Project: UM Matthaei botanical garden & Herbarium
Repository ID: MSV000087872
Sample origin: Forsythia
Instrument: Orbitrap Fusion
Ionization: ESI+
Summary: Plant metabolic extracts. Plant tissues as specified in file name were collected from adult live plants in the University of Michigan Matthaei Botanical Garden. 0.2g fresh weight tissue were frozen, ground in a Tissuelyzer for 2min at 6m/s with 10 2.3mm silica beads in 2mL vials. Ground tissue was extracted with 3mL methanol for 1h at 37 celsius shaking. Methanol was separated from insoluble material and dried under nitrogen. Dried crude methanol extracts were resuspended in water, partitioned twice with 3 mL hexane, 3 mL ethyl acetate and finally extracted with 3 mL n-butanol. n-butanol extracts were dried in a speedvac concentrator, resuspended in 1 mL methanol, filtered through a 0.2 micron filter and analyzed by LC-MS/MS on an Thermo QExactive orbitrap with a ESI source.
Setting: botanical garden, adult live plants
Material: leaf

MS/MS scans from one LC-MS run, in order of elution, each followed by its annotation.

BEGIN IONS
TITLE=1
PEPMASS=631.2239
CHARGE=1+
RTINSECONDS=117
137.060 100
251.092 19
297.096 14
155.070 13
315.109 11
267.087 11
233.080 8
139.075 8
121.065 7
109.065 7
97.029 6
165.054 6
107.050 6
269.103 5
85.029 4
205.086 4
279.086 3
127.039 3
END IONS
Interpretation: The ion is C28H39O16+.
Peak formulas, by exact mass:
  315.109 = C14H19O8+
  269.103 = C13H17O6+
  267.087 = C13H15O6+
  251.092 = C13H15O5+
  205.086 = C12H13O3+
  165.054 = C9H9O3+
  155.070 = C8H11O3+
  139.075 = C8H11O2+
  137.060 = C8H9O2+
  121.065 = C8H9O+
  109.065 = C7H9O+
  107.050 = C7H7O+
  97.029 = C5H5O2+
  85.029 = C4H5O2+

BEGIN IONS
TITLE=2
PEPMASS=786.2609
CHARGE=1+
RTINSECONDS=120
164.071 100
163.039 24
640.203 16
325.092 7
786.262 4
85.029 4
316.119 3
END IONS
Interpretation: Ion C38H44NO17+, likely [M+H]+ of C38H43NO17; structure open.
Peak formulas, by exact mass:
  786.262 = C38H44NO17+ (precursor)
  640.203 = C32H34NO13+
  325.092 = C15H17O8+
  164.071 = C9H10NO2+
  163.039 = C9H7O3+
  85.029 = C4H5O2+

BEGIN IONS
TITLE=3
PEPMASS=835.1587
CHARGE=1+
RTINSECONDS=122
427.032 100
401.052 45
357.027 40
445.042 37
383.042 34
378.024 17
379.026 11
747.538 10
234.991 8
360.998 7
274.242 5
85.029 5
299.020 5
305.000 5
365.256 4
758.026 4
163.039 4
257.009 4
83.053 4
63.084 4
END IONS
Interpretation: Not annotated.

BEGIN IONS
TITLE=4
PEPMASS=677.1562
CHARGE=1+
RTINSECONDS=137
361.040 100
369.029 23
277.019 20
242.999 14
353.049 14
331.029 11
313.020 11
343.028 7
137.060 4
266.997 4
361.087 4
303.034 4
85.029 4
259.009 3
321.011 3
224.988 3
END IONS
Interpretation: Unknown.

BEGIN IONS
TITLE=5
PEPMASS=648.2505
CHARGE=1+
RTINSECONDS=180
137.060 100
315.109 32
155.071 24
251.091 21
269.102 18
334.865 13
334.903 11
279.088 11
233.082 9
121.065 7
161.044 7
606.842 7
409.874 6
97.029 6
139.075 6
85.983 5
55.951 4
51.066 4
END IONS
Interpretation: Ion C28H42NO16+, likely [M+NH4]+ of C28H38O16; structure open.
Peak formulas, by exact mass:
  315.109 = C14H19O8+
  279.088 = C14H15O6+
  269.102 = C13H17O6+
  251.091 = C13H15O5+
  233.082 = C13H13O4+
  161.044 = C6H9O5+
  155.071 = C8H11O3+
  137.060 = C8H9O2+
  121.065 = C8H9O+
  97.029 = C5H5O2+

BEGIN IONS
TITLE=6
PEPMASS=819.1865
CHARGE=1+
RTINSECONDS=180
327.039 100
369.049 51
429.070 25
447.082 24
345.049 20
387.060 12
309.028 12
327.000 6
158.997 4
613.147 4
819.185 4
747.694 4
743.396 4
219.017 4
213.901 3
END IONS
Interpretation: No annotation.

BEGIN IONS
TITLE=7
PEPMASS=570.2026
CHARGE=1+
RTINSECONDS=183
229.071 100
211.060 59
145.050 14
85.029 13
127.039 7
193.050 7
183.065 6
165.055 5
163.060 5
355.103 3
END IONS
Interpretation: Ion C22H36NO16+, likely [M+NH4]+ of C22H32O16; structure open.
Peak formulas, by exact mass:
  229.071 = C10H13O6+
  211.060 = C10H11O5+
  193.050 = C10H9O4+
  183.065 = C9H11O4+
  165.055 = C9H9O3+
  163.060 = C6H11O5+
  145.050 = C6H9O4+
  127.039 = C6H7O3+
  85.029 = C4H5O2+

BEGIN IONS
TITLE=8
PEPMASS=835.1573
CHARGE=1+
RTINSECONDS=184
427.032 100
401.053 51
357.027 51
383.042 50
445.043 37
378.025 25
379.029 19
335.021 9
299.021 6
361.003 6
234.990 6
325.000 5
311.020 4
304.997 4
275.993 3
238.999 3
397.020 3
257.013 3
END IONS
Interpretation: Unassigned.

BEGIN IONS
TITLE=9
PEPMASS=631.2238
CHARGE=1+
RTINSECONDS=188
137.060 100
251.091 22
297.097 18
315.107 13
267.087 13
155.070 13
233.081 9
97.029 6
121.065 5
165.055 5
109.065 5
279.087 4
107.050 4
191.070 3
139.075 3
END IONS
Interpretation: The ion is C28H39O16+.
Peak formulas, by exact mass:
  315.107 = C14H19O8+
  297.097 = C14H17O7+
  279.087 = C14H15O6+
  267.087 = C13H15O6+
  251.091 = C13H15O5+
  233.081 = C13H13O4+
  165.055 = C9H9O3+
  155.070 = C8H11O3+
  137.060 = C8H9O2+
  121.065 = C8H9O+
  109.065 = C7H9O+
  97.029 = C5H5O2+

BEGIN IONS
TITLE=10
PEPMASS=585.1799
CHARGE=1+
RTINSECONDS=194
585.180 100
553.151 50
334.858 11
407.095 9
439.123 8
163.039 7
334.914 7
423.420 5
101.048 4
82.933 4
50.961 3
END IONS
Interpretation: Not annotated.

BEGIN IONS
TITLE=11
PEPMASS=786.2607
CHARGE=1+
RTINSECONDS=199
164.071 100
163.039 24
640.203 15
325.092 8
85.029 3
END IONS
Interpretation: Ion C38H44NO17+, likely [M+H]+ of C38H43NO17; structure open. Class: Cinnamic acids and derivatives.
Peak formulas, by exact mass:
  640.203 = C32H34NO13+
  325.092 = C15H17O8+
  164.071 = C9H10NO2+
  163.039 = C9H7O3+

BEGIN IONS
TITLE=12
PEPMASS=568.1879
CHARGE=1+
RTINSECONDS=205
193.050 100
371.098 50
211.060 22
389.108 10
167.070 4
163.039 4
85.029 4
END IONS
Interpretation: The ion is C22H34NO16+.
Peak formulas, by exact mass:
  389.108 = C16H21O11+
  371.098 = C16H19O10+
  211.060 = C10H11O5+
  193.050 = C10H9O4+
  167.070 = C9H11O3+
  163.039 = C9H7O3+
